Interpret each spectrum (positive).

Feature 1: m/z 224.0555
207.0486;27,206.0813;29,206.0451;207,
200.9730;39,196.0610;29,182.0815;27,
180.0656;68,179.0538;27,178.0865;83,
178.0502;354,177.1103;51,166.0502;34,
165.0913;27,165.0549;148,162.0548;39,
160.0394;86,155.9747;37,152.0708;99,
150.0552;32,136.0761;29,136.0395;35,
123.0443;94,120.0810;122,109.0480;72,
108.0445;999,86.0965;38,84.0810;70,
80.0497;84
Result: Likely formula C10H9NO5 ([M+H]+, ion C10H10NO5+). Eluted at 40 s.
Chance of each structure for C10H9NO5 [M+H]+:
O=Cc1ccc2n1C(CC(=O)O)C(=O)OC2 (in silico) 9%
O=C1C=CC(=NC(CC(=O)O)C(=O)O)C=C1 (in silico) 4%
something else 87%
Fragment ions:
80.0497 C5H6N+
108.0445 C6H6NO+
123.0443 C7H7O2+
152.0708 C8H10NO2+
160.0394 C9H6NO2+
165.0549 C9H9O3+
178.0502 C9H8NO3+
180.0656 C9H10NO3+
206.0451 C10H8NO4+

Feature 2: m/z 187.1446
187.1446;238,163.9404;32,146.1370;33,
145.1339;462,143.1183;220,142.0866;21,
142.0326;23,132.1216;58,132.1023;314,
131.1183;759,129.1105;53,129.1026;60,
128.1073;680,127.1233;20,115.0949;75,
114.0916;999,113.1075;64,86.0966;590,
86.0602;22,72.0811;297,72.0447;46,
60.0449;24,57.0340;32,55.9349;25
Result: Likely formula C9H18N2O2 ([M+H]+, ion C9H19N2O2+). Class: Carboxylic acids and derivatives. Eluted at 41 s.
Chance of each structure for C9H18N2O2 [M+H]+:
N-(4-acetamidobutyl)propanamide, CCC(=O)NCCCCNC(C)=O (in silico) 23%
something else 77%
Fragment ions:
72.0447 C3H6NO+
72.0811 C4H10N+
86.0966 C5H12N+
113.1075 C6H13N2+
114.0916 C6H12NO+
128.1073 C7H14NO+
129.1026 C6H13N2O+
131.1183 C6H15N2O+
132.1023 C6H14NO2+
143.1183 C7H15N2O+
145.1339 C7H17N2O+
187.1446 precursor

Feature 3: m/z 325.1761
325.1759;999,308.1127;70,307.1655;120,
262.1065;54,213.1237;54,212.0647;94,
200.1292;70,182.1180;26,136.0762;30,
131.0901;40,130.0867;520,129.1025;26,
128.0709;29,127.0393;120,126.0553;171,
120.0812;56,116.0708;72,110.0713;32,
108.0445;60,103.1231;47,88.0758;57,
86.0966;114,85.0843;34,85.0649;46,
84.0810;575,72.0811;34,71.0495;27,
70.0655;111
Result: Ion formula probably C16H25N2O5+. Eluted at 42 s.
Fragment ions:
70.0655 C4H8N+
71.0495 C4H7O+
72.0811 C4H10N+
84.0810 C5H10N+
85.0649 C5H9O+
86.0966 C5H12N+
88.0758 C4H10NO+
103.1231 C5H15N2+
108.0445 C6H6NO+
116.0708 C5H10NO2+
120.0812 C8H10N+
126.0553 C6H8NO2+
127.0393 C6H7O3+
128.0709 C6H10NO2+
129.1025 C6H13N2O+
130.0867 C6H12NO2+
136.0762 C8H10NO+
182.1180 C10H16NO2+
200.1292 C10H18NO3+
213.1237 C10H17N2O3+
307.1655 C16H23N2O4+
325.1759 precursor

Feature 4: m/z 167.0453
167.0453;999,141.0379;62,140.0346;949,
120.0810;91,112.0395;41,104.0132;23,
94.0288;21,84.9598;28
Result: Ion formula C7H7N2O3+; adduct and structure open. Eluted at 45 s.
Fragment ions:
112.0395 C5H6NO2+
140.0346 C6H6NO3+
167.0453 precursor

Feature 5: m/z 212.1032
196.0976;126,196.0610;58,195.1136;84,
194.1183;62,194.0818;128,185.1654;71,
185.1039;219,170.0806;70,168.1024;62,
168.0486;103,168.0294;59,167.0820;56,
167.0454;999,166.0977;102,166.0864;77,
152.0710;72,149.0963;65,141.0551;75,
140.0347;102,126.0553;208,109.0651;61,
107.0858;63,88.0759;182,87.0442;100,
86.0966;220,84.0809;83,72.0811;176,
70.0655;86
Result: Ion formula probably C9H14N3O3+. Eluted at 46 s.
Fragment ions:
70.0655 C4H8N+
72.0811 C4H10N+
84.0809 C5H10N+
86.0966 C5H12N+
87.0442 C4H7O2+
88.0759 C4H10NO+
107.0858 C8H11+
109.0651 C7H9O+
126.0553 C6H8NO2+
140.0347 C6H6NO3+
141.0551 C7H9O3+
152.0710 C8H10NO2+
166.0977 C8H12N3O+
167.0454 C7H7N2O3+
167.0820 C8H11N2O2+
170.0806 C8H12NO3+

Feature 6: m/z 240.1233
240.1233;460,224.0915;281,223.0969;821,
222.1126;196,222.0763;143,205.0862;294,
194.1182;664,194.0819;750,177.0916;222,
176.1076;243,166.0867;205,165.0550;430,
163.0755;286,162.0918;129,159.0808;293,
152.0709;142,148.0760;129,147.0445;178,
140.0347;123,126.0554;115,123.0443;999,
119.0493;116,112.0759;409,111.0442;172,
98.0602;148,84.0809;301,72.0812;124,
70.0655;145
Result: Ion formula C12H18NO4+; adduct and structure open. Eluted at 49 s.
Fragment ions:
70.0655 C4H8N+
72.0812 C4H10N+
84.0809 C5H10N+
98.0602 C5H8NO+
111.0442 C6H7O2+
112.0759 C6H10NO+
119.0493 C8H7O+
123.0443 C7H7O2+
126.0554 C6H8NO2+
140.0347 C6H6NO3+
147.0445 C9H7O2+
148.0760 C9H10NO+
152.0709 C8H10NO2+
159.0808 C11H11O+
162.0918 C10H12NO+
163.0755 C10H11O2+
165.0550 C9H9O3+
166.0867 C9H12NO2+
176.1076 C11H14NO+
177.0916 C11H13O2+
194.0819 C10H12NO3+
194.1182 C11H16NO2+
205.0862 C12H13O3+
222.1126 C12H16NO3+
223.0969 C12H15O4+
224.0915 C11H14NO4+
240.1233 precursor

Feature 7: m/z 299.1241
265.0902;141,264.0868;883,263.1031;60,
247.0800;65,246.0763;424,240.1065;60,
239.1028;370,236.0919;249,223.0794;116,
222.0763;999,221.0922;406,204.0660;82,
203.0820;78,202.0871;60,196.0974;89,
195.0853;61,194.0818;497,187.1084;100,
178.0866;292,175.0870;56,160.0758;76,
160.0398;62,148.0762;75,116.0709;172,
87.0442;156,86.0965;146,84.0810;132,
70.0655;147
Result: Ion formula probably C13H19N2O6+. Eluted at 52 s.
Chance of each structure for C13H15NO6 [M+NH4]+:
O=C(O)CCc1cc(O)c2n(c1=O)C(C(=O)O)CCC2 16%
something else 84%
Fragment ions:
70.0655 C4H8N+
84.0810 C5H10N+
86.0965 C5H12N+
87.0442 C4H7O2+
116.0709 C5H10NO2+
148.0762 C9H10NO+
160.0398 C9H6NO2+
160.0758 C10H10NO+
175.0870 C10H11N2O+
178.0866 C10H12NO2+
187.1084 C8H15N2O3+
194.0818 C10H12NO3+
196.0974 C10H14NO3+
202.0871 C12H12NO2+
203.0820 C11H11N2O2+
204.0660 C11H10NO3+
221.0922 C11H13N2O3+
222.0763 C11H12NO4+
236.0919 C12H14NO4+
239.1028 C11H15N2O4+
246.0763 C13H12NO4+
263.1031 C13H15N2O4+
264.0868 C13H14NO5+

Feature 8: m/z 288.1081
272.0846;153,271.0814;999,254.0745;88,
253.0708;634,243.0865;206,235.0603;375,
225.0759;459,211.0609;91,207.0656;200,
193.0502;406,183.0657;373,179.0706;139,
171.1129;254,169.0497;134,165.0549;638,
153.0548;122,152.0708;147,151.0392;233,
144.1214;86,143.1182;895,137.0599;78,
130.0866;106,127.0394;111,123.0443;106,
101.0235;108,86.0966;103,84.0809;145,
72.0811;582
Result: Ion formula C12H18NO7+; adduct and structure open. Eluted at 53 s.
Fragment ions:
101.0235 C4H5O3+
123.0443 C7H7O2+
127.0394 C6H7O3+
137.0599 C8H9O2+
151.0392 C8H7O3+
152.0708 C8H10NO2+
153.0548 C8H9O3+
165.0549 C9H9O3+
169.0497 C8H9O4+
179.0706 C10H11O3+
183.0657 C9H11O4+
193.0502 C10H9O4+
207.0656 C11H11O4+
211.0609 C10H11O5+
225.0759 C11H13O5+
235.0603 C12H11O5+
243.0865 C11H15O6+
253.0708 C12H13O6+
271.0814 C12H15O7+

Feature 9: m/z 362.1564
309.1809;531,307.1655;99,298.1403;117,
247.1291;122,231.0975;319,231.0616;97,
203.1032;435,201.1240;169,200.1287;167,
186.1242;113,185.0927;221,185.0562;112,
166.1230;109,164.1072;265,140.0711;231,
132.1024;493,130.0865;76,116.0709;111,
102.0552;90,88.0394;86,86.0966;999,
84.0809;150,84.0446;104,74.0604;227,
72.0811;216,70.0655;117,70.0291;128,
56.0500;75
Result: Likely formula C14H23N3O8 ([M+H]+, ion C14H24N3O8+). Eluted at 60 s.
Chance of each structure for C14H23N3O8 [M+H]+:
Asp-Asp-Leu, CC(C)CC(NC(=O)C(CC(=O)O)NC(=O)C(N)CC(=O)O)C(=O)O 8%
Asp-Asp-Ile, CCC(C)C(NC(=O)C(CC(=O)O)NC(=O)C(N)CC(=O)O)C(=O)O 7%
something else 85%
Fragment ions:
56.0500 C3H6N+
70.0291 C3H4NO+
70.0655 C4H8N+
72.0811 C4H10N+
74.0604 C3H8NO+
84.0446 C4H6NO+
84.0809 C5H10N+
86.0966 C5H12N+
88.0394 C3H6NO2+
102.0552 C4H8NO2+
116.0709 C5H10NO2+
130.0865 C6H12NO2+
132.1024 C6H14NO2+
140.0711 C7H10NO2+
164.1072 C10H14NO+
166.1230 C10H16NO+
185.0562 C7H9N2O4+
185.0927 C8H13N2O3+
186.1242 C8H16N3O2+
200.1287 C10H18NO3+
201.1240 C9H17N2O3+
203.1032 C8H15N2O4+
231.0616 C8H11N2O6+
231.0975 C9H15N2O5+
247.1291 C10H19N2O5+
298.1403 C13H20N3O5+

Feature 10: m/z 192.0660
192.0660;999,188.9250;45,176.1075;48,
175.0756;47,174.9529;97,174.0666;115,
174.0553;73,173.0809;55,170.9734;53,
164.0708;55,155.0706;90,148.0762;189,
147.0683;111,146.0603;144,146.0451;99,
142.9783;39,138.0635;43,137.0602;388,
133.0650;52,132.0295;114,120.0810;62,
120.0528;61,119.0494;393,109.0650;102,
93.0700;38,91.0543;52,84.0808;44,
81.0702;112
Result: Ion formula probably C10H10NO3+. May be an in-source fragment. Eluted at 61 s.
Fragment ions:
91.0543 C7H7+
93.0700 C7H9+
109.0650 C7H9O+
119.0494 C8H7O+
120.0810 C8H10N+
133.0650 C9H9O+
137.0602 C8H9O2+
146.0603 C9H8NO+
147.0683 C9H9NO+•
148.0762 C9H10NO+
164.0708 C9H10NO2+
174.0553 C10H8NO2+
192.0660 precursor

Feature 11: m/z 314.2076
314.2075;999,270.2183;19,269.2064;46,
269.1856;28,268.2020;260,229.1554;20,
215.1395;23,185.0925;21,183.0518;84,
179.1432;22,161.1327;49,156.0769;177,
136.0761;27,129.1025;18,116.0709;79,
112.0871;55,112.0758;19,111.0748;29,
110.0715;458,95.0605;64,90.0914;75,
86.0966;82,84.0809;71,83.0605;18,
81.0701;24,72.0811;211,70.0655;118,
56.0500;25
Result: Ion formula C15H28N3O4+; adduct and structure open. Class: Carboxylic acids and derivatives. Eluted at 62 s.
Fragment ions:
56.0500 C3H6N+
70.0655 C4H8N+
72.0811 C4H10N+
81.0701 C6H9+
84.0809 C5H10N+
86.0966 C5H12N+
90.0914 C4H12NO+
95.0605 C5H7N2+
110.0715 C5H8N3+
112.0871 C5H10N3+
116.0709 C5H10NO2+
129.1025 C6H13N2O+
136.0761 C8H10NO+
156.0769 C6H10N3O2+
161.1327 C12H17+
179.1432 C12H19O+
185.0925 C8H13N2O3+
215.1395 C10H19N2O3+
229.1554 C11H21N2O3+
268.2020 C14H26N3O2+
269.1856 C14H25N2O3+
270.2183 C14H28N3O2+
314.2075 precursor

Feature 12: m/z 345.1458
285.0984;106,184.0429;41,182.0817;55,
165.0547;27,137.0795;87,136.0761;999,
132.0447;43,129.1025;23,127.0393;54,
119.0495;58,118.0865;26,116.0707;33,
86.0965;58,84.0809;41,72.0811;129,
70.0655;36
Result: Level 3: C18H20N2O5 | [M+H]+ | Tyr-Tyr or isomer | NC(Cc1ccc(O)cc1)C(=O)NC(Cc1ccc(O)cc1)C(=O)O. Eluted at 63 s.
Fragment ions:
119.0495 C8H7O+
136.0761 C8H10NO+
165.0547 C9H9O3+
182.0817 C9H12NO3+

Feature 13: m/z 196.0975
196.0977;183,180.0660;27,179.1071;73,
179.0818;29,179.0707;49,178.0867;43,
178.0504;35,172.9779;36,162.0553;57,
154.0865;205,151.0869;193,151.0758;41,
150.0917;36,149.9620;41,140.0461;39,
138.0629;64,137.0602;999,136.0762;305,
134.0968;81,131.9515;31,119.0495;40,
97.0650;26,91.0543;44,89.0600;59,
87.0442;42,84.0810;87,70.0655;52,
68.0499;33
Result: C10H13NO3, seen as [M+H]+; assigned to N-Acetyldopamine, CC(=O)NCCc1ccc(O)c(O)c1. Eluted at 64 s.
Chance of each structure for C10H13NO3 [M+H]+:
N-Acetyldopamine, CC(=O)NCCc1ccc(O)c(O)c1 94%
something else 6%
Fragment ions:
70.0655 C4H8N+
84.0810 C5H10N+
87.0442 C4H7O2+
89.0600 C4H9O2+
91.0543 C7H7+ benzyl/tropylium
119.0495 C8H7O+
134.0968 C9H12N+
136.0762 C8H10NO+
137.0602 C8H9O2+
151.0758 C9H11O2+
154.0865 C8H12NO2+
162.0553 C9H8NO2+
178.0867 C10H12NO2+
179.0707 C10H11O3+
196.0977 precursor

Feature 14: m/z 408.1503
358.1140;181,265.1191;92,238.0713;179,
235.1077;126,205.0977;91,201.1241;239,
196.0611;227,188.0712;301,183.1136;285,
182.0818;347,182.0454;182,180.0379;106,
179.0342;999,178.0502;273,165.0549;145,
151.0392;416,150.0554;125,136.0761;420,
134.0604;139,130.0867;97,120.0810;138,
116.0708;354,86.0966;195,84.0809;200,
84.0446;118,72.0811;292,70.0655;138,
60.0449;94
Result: Likely formula C16H25NO11 ([M+H]+, ion C16H26NO11+). Eluted at 68 s.
Chance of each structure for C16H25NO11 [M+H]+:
COC1(C(=O)O)CC(O)C(NC(C)=O)C(C(OC(C)=O)C(O)COC(C)=O)O1 (in silico) 6%
COC1(C(=O)O)CC(OC(C)=O)C(NC(C)=O)C(C(O)C(O)COC(C)=O)O1 3%
COC(COC(C)=O)C(OC(C)=O)C1OC(O)(C(=O)O)CC(O)C1NC(C)=O (in silico) 3%
something else 88%
Fragment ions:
60.0449 C2H6NO+
70.0655 C4H8N+
72.0811 C4H10N+
84.0446 C4H6NO+
84.0809 C5H10N+
86.0966 C5H12N+
116.0708 C5H10NO2+
120.0810 C8H10N+
130.0867 C6H12NO2+
134.0604 C8H8NO+
136.0761 C8H10NO+
150.0554 C8H8NO2+
151.0392 C8H7O3+
165.0549 C9H9O3+
178.0502 C9H8NO3+
179.0342 C9H7O4+
182.0454 C8H8NO4+
182.0818 C9H12NO3+
188.0712 C11H10NO2+
196.0611 C9H10NO4+
358.1140 C15H20NO9+

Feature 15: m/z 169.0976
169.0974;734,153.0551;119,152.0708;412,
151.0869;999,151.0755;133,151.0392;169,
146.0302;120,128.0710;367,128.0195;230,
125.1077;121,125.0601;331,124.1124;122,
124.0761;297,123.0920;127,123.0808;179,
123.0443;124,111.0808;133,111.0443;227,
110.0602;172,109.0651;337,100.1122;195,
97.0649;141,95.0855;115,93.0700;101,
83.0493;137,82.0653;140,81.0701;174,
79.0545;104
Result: Ion formula C8H13N2O2+; adduct and structure open. Eluted at 68 s.
Fragment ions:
79.0545 C6H7+
81.0701 C6H9+
82.0653 C5H8N+
83.0493 C5H7O+
93.0700 C7H9+
95.0855 C7H11+
97.0649 C6H9O+
109.0651 C7H9O+
110.0602 C6H8NO+
111.0443 C6H7O2+
111.0808 C7H11O+
123.0443 C7H7O2+
123.0920 C7H11N2+
124.0761 C7H10NO+
125.0601 C7H9O2+
125.1077 C7H13N2+
128.0710 C6H10NO2+
151.0869 C8H11N2O+
152.0708 C8H10NO2+
169.0974 precursor

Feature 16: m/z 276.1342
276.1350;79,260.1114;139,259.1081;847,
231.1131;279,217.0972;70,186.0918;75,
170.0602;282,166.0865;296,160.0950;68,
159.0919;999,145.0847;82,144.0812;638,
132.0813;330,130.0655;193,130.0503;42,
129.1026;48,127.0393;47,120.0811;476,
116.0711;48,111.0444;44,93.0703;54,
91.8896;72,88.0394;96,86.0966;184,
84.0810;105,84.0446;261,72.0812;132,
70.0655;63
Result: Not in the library, but it fragments like Trp-Phe (NC(Cc1c[nH]c2ccccc12)C(=O)NC(Cc1ccccc1)C(=O)O) offset by -76.0313 = -C6H4. Likely C14H17N3O3, observed as [M+H]+. Treat the relationship as a lead only. Eluted at 70 s.
Fragment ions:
84.0446 C4H6NO+
120.0811 C8H10N+
130.0655 C9H8N+
132.0813 C9H10N+
144.0812 C10H10N+
159.0919 C10H11N2+
166.0865 C9H12NO2+
170.0602 C11H8NO+
217.0972 C12H13N2O2+
231.1131 C13H15N2O2+
259.1081 C14H15N2O3+
276.1350 precursor

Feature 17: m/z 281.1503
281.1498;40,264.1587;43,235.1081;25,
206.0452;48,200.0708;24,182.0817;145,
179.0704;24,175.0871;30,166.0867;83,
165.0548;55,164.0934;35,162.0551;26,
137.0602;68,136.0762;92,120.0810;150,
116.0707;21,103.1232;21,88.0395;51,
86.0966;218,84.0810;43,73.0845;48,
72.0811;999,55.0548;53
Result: C14H20N2O4, [M+H]+: Val-Tyr or an isomer (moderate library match). CC(C)C(N)C(=O)NC(Cc1ccc(O)cc1)C(=O)O. Compound class: Organic acids and derivatives / Carboxylic acids and derivatives. Eluted at 72 s.
Fragment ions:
55.0548 C4H7+
72.0811 C4H10N+
136.0762 C8H10NO+
165.0548 C9H9O3+
182.0817 C9H12NO3+
281.1498 precursor

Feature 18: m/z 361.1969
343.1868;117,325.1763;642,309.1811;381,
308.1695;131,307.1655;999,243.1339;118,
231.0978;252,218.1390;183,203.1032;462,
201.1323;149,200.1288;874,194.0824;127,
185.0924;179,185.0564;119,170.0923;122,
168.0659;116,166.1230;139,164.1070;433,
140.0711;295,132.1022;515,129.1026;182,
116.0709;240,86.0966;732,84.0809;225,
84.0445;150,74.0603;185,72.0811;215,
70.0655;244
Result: Likely formula C16H28N2O7 ([M+H]+, ion C16H29N2O7+). Eluted at 72 s.
Fragment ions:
70.0655 C4H8N+
72.0811 C4H10N+
74.0603 C3H8NO+
84.0445 C4H6NO+
84.0809 C5H10N+
86.0966 C5H12N+
116.0709 C5H10NO2+
129.1026 C6H13N2O+
132.1022 C6H14NO2+
140.0711 C7H10NO2+
164.1070 C10H14NO+
166.1230 C10H16NO+
168.0659 C8H10NO3+
185.0564 C7H9N2O4+
185.0924 C8H13N2O3+
194.0824 C10H12NO3+
200.1288 C10H18NO3+
203.1032 C8H15N2O4+
218.1390 C10H20NO4+
231.0978 C9H15N2O5+
243.1339 C11H19N2O4+
307.1655 C16H23N2O4+
325.1763 C16H25N2O5+
343.1868 C16H27N2O6+

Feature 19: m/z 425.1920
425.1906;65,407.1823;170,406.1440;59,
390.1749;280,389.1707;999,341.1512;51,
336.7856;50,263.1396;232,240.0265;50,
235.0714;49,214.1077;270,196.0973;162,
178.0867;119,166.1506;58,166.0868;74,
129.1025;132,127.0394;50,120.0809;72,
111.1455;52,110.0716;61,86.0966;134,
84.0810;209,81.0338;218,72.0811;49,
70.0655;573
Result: Likely formula C20H28N2O8 ([M+H]+, ion C20H29N2O8+). Class: Carboxylic acids and derivatives. Eluted at 75 s.
Chance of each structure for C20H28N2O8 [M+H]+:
O=C(O)C(Cc1ccccc1)NC(=O)C1CCCN1CC(=O)C(O)C(O)C(O)CO (in silico) 10%
O=C(O)C(Cc1ccccc1)NC(=O)C1CCCN1CC1(O)OC(CO)C(O)C1O (in silico) 9%
something else 81%
Fragment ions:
70.0655 C4H8N+
72.0811 C4H10N+
81.0338 C5H5O+
84.0810 C5H10N+
86.0966 C5H12N+
120.0809 C8H10N+
127.0394 C6H7O3+
129.1025 C6H13N2O+
166.0868 C9H12NO2+
178.0867 C10H12NO2+
196.0973 C10H14NO3+
214.1077 C10H16NO4+
235.0714 C11H11N2O4+
263.1396 C14H19N2O3+
341.1512 C19H21N2O4+
389.1707 C20H25N2O6+
407.1823 C20H27N2O7+
425.1906 precursor

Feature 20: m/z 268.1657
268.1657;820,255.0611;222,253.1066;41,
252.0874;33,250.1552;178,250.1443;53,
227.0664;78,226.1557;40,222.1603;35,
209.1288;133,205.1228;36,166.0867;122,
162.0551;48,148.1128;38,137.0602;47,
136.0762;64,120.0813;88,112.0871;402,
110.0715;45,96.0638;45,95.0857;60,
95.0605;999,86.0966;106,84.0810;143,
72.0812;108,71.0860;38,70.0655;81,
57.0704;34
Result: Likely formula C13H21N3O3 ([M+H]+, ion C13H22N3O3+). Eluted at 75 s.
Chance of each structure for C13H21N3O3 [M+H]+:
O=C(O)CCCCCCC(=O)NCCc1cnc[nH]1 (in silico) 14%
2-(heptanoylamino)-3-(1H-imidazol-5-yl)propanoic acid, CCCCCCC(=O)NC(Cc1cnc[nH]1)C(=O)O (in silico) 8%
His-C7:0, CCCCCCC(=O)NC(Cc1ncc[nH]1)C(=O)O 5%
something else 73%
Fragment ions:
70.0655 C4H8N+
72.0812 C4H10N+
84.0810 C5H10N+
86.0966 C5H12N+
95.0605 C5H7N2+
95.0857 C7H11+
110.0715 C5H8N3+
112.0871 C5H10N3+
120.0813 C8H10N+
136.0762 C8H10NO+
137.0602 C8H9O2+
166.0867 C9H12NO2+
209.1288 C11H17N2O2+
250.1552 C13H20N3O2+
268.1657 precursor

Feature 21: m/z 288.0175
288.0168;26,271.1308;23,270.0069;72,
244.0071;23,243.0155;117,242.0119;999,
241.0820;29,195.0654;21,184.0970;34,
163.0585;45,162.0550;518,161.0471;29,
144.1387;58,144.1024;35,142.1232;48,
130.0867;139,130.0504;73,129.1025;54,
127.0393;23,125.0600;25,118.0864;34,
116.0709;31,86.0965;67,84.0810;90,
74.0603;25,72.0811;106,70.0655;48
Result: Likely formula C10H9NO7S ([M+H]+, ion C10H10NO7S+). Eluted at 75 s.
Chance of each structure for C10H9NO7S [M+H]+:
O=C(O)CC1C(=O)Nc2ccc(OS(=O)(=O)O)cc21 (in silico) 11%
something else 89%
Fragment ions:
162.0550 C9H8NO2+
242.0119 C9H8NO5S+
270.0069 C10H8NO6S+
288.0168 precursor

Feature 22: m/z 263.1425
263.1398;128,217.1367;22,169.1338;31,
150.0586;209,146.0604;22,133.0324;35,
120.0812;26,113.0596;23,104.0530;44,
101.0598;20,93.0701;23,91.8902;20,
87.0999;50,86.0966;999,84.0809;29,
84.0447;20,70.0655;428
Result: Ion formula C11H23N2O3S+; adduct and structure open. Class: Carboxylic acids and derivatives. Eluted at 77 s.
Fragment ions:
70.0655 C4H8N+
86.0966 C5H12N+
104.0530 C4H10NS+
150.0586 C5H12NO2S+

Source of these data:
Source: Homo sapiens
Instrument: Q Exactive
Preparation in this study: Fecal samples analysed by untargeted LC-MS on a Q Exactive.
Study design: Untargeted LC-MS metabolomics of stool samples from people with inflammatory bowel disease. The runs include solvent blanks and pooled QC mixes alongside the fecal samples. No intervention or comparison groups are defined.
Clinical group: inflammatory bowel disease
Material: feces
Project: IBD Stool Samples Metabolomics
